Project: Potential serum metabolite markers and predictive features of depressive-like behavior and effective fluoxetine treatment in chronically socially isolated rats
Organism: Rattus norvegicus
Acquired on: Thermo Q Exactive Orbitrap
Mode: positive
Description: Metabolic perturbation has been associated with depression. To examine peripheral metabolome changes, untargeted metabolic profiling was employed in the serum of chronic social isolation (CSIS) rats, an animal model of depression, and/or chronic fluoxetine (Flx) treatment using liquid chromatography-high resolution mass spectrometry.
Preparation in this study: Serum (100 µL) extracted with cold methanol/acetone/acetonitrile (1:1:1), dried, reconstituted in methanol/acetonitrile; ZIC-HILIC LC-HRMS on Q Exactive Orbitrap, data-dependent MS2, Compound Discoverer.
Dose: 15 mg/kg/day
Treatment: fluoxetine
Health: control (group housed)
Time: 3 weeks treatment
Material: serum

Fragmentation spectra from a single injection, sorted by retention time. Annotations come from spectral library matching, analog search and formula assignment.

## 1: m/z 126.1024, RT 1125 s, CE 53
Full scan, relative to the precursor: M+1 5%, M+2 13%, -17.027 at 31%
mz: 67.042 abundance: 5
mz: 68.050 abundance: 23 label: C4H6N+ (loss of C2H6N2)
mz: 82.065 abundance: 4
mz: 92.923 abundance: 3
mz: 97.076 abundance: 7 label: C5H9N2+ (loss of CH3N)
mz: 108.045 abundance: 3
mz: 109.076 abundance: 100 label: C6H9N2+ (loss of NH3)
mz: 126.103 abundance: 25 label: C6H12N3+ precursor
ID: Ion C6H12N3+, likely [M+H]+ of C6H11N3; structure open.

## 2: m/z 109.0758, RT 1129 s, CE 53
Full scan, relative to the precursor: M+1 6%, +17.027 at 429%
mz: 54.981 abundance: 10
mz: 68.050 abundance: 36 label: C4H6N+ (loss of C2H3N)
mz: 91.953 abundance: 11
mz: 109.076 abundance: 100 label: C6H9N2+ precursor
ID: Composition C6H9N2+; not identified further.

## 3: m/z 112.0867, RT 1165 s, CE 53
mz: 67.029 abundance: 5 label: C3H3N2+ (loss of C2H7N)
mz: 68.050 abundance: 31 label: C4H6N+ (loss of CH4N2)
mz: 69.045 abundance: 5 label: C3H5N2+ (loss of C2H5N)
mz: 70.065 abundance: 4 label: C4H8N+ (loss of CH2N2)
mz: 76.065 abundance: 4
mz: 78.936 abundance: 4
mz: 83.060 abundance: 6 label: C4H7N2+ (loss of CH3N)
mz: 84.081 abundance: 15
mz: 94.040 abundance: 6
mz: 95.024 abundance: 17
mz: 95.061 abundance: 100 label: C5H7N2+ (loss of NH3)
mz: 96.045 abundance: 6
mz: 112.087 abundance: 29 label: C5H10N3+ precursor
ID: [M+H]+ of C5H9N3: Histamine, NCCc1c[nH]cn1. Class: Organonitrogen compounds.
Chance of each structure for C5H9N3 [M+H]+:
Histamine, NCCc1c[nH]cn1 0.92
none of these 0.08

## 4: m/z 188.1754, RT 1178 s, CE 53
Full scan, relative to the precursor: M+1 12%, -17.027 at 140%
mz: 58.066 abundance: 69 label: C3H8N+
mz: 72.081 abundance: 83 label: C4H10N+
mz: 84.081 abundance: 75 label: C5H10N+
mz: 91.948 abundance: 28
mz: 103.999 abundance: 24
mz: 114.092 abundance: 60 label: C6H12NO+ (loss of C3H10N2)
mz: 171.150 abundance: 100 label: C9H19N2O+ (loss of NH3)
mz: 188.176 abundance: 98 label: C9H22N3O+ precursor
ID: [M+H]+ of C9H21N3O. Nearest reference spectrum N8-Acetylspermidine, CC(O)=NCCCCNCCCN; the fit is partial, so an isomer is as likely.

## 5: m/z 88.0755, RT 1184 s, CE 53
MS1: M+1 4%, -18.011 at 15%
mz: 57.962 abundance: 1
mz: 58.066 abundance: 2 label: C3H8N+ (loss of CH2O)
mz: 70.065 abundance: 30 label: C4H8N+ (loss of H2O)
mz: 71.013 abundance: 29
mz: 71.086 abundance: 2
mz: 88.076 abundance: 100 label: C4H10NO+ precursor
ID: Ion C4H10NO+, likely [M+H]+ of C4H9NO; structure open.
Chance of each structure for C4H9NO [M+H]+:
2-(1-Aziridinyl)ethanol, OCCN1CC1 0.17
pyrrolidin-3-ol, OC1CCNC1 0.06
Morpholine, C1COCCN1 0.06
3-aminobutan-2-one, CC(=O)C(C)N 0.04
none of these 0.67

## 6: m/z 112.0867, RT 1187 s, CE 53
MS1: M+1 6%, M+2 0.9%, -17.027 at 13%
mz: 68.050 abundance: 22 label: C4H6N+ (loss of CH4N2)
mz: 82.053 abundance: 2
mz: 83.061 abundance: 10 label: C4H7N2+ (loss of CH3N)
mz: 95.061 abundance: 100 label: C5H7N2+ (loss of NH3)
mz: 112.087 abundance: 23 label: C5H10N3+ precursor
ID: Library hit: Histamine; C5H9N3; [M+H]+; NCCc1c[nH]cn1.

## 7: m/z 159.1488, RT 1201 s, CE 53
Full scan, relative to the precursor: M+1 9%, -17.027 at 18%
mz: 52.948 abundance: 15
mz: 55.055 abundance: 73 label: C4H7+
mz: 58.913 abundance: 18
mz: 72.081 abundance: 29 label: C4H10N+ (loss of C4H9NO)
mz: 83.050 abundance: 100 label: C5H7O+ (loss of C3H12N2)
mz: 83.109 abundance: 19
mz: 100.076 abundance: 47 label: C5H10NO+ (loss of C3H9N)
ID: Composition C8H19N2O+; not identified further.
Chance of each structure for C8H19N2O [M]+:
(5-amino-5-oxopentyl)-trimethylazanium, C[N+](C)(C)CCCCC(N)=O 0.07
(5-amino-5-oxopentan-2-yl)-trimethylazanium, CC(CCC(N)=O)[N+](C)(C)C 0.04
CC(CC(N)=O)C[N+](C)(C)C (in silico) 0.03
none of these 0.86

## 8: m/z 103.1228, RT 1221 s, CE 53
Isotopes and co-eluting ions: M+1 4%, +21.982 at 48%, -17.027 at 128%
mz: 58.066 abundance: 82 label: C3H8N+ (loss of C2H7N)
mz: 60.081 abundance: 35 label: C3H10N+ (loss of C2H5N)
mz: 72.081 abundance: 100 label: C4H10N+ (loss of CH5N)
mz: 86.949 abundance: 11
ID: Ion C5H15N2+, likely [M+H]+ of C5H14N2; structure open. Class: Organonitrogen compounds.

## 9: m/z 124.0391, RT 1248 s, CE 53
mz: 52.998 abundance: 10
mz: 56.894 abundance: 11
mz: 77.091 abundance: 15
mz: 80.050 abundance: 38 label: C5H6N+ (loss of CO2)
mz: 91.953 abundance: 14
mz: 96.045 abundance: 37 label: C5H6NO+ (loss of CO)
mz: 96.072 abundance: 13
mz: 124.040 abundance: 100 label: C6H6NO2+ precursor
ID: Ion C6H6NO2+, likely [M+H]+ of C6H5NO2; structure open.
Chance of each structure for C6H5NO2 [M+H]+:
nicotinic acid, O=C(O)c1cccnc1 0.13
Isonicotinic acid, O=C(O)c1ccncc1 0.13
1,4-dihydrofuro[3,4-b]pyrrol-6-one, O=C1OCc2cc[nH]c21 0.05
none of these 0.69

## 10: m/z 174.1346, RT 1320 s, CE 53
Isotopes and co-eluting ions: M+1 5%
mz: 56.935 abundance: 5
mz: 60.056 abundance: 9
mz: 70.065 abundance: 100 label: C4H8N+
mz: 98.060 abundance: 14
mz: 115.087 abundance: 6 label: C5H11N2O+ (loss of CH5N3)
mz: 128.074 abundance: 6
mz: 135.998 abundance: 5
ID: Ion C6H16N5O+, likely [M+H]+ of C6H15N5O; structure open.
Chance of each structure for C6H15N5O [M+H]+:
2-amino-5-carbamimidamidopentanimidic acid, N=C(N)NCCCC(N)C(N)=O 0.44
none of these 0.56

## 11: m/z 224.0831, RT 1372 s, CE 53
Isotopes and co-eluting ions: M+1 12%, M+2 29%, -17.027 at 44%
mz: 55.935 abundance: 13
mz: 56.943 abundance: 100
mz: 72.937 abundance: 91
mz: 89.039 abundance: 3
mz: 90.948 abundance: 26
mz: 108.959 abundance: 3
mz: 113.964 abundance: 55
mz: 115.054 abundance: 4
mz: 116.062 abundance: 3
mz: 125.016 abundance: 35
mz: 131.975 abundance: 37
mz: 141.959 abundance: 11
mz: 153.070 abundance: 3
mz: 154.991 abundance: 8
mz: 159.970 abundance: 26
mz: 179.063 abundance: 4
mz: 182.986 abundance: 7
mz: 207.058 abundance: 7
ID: No annotation.

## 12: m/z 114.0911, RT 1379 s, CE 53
mz: 69.070 abundance: 13 label: C5H9+ (loss of CH3NO)
mz: 79.055 abundance: 17 label: C6H7+ (loss of H2O + NH3)
mz: 86.071 abundance: 14
mz: 86.105 abundance: 13
mz: 114.092 abundance: 100 label: C6H12NO+ precursor
ID: Composition C6H12NO+; not identified further.

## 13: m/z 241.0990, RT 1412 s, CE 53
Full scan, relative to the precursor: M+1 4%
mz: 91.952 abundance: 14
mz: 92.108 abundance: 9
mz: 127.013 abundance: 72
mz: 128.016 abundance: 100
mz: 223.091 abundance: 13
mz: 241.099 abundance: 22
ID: Unassigned.

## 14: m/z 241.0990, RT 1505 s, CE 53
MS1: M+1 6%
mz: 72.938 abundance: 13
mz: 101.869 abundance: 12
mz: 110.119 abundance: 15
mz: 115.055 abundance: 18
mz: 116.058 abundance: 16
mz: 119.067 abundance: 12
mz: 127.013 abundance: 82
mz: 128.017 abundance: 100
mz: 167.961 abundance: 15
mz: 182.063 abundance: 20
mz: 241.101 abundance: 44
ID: Unknown.

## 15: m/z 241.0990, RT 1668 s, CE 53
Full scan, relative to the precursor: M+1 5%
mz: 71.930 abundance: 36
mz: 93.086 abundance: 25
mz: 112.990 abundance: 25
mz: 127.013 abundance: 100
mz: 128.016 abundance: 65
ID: Unknown.

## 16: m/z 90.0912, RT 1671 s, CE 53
mz: 70.065 abundance: 11
mz: 71.878 abundance: 5
mz: 72.081 abundance: 100 label: C4H10N+ (loss of H2O)
mz: 79.009 abundance: 5
mz: 90.091 abundance: 46 label: C4H12NO+ precursor
ID: Ion C4H12NO+, likely [M+H]+ of C4H11NO; structure open.
Chance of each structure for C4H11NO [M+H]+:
Dimethylethanolamine, CN(C)CCO 0.41
2-(ethylamino)ethanol, CCNCCO 0.10
N-methylpropan-1-amine oxide, CCC[NH+](C)[O-] 0.07
none of these 0.42

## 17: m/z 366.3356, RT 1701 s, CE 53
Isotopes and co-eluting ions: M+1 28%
mz: 55.055 abundance: 70 label: C4H7+
mz: 67.055 abundance: 100 label: C5H7+
mz: 79.054 abundance: 29 label: C6H7+
mz: 81.070 abundance: 52 label: C6H9+
mz: 366.336 abundance: 62 label: C23H44NO2+ precursor
ID: Composition C23H44NO2+; not identified further.

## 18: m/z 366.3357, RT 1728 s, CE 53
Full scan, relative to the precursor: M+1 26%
mz: 55.055 abundance: 44 label: C4H7+
mz: 67.055 abundance: 100 label: C5H7+
mz: 69.070 abundance: 21 label: C5H9+
mz: 79.054 abundance: 32 label: C6H7+
mz: 81.070 abundance: 47 label: C6H9+
mz: 99.045 abundance: 22
mz: 194.816 abundance: 25
mz: 203.233 abundance: 20
mz: 213.830 abundance: 18
mz: 366.337 abundance: 52 label: C23H44NO2+ precursor
ID: Composition C23H44NO2+; not identified further.

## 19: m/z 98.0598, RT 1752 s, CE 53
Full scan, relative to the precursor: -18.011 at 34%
mz: 56.044 abundance: 12
mz: 70.065 abundance: 34 label: C4H8N+ (loss of CO)
mz: 93.028 abundance: 9
mz: 98.060 abundance: 100 label: C5H8NO+ precursor
ID: Composition C5H8NO+; not identified further.
Chance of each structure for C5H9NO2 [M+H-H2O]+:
Proline, O=C(O)C1CCCN1 0.11
none of these 0.89

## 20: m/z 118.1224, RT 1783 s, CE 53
mz: 55.055 abundance: 45 label: C4H7+ (loss of C2H9NO)
mz: 58.066 abundance: 52 label: C3H8N+ (loss of C3H8O)
mz: 59.050 abundance: 9 label: C3H7O+ (loss of C3H9N)
mz: 59.073 abundance: 37
mz: 66.968 abundance: 6
mz: 72.081 abundance: 100 label: C4H10N+ (loss of C2H6O)
mz: 73.029 abundance: 8
mz: 82.900 abundance: 6
mz: 91.950 abundance: 11
mz: 118.123 abundance: 26 label: C6H16NO+ precursor
ID: Composition C6H16NO+; not identified further.
Chance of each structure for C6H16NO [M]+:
2-methylcholine, CC(O)C[N+](C)(C)C 0.10
none of these 0.90
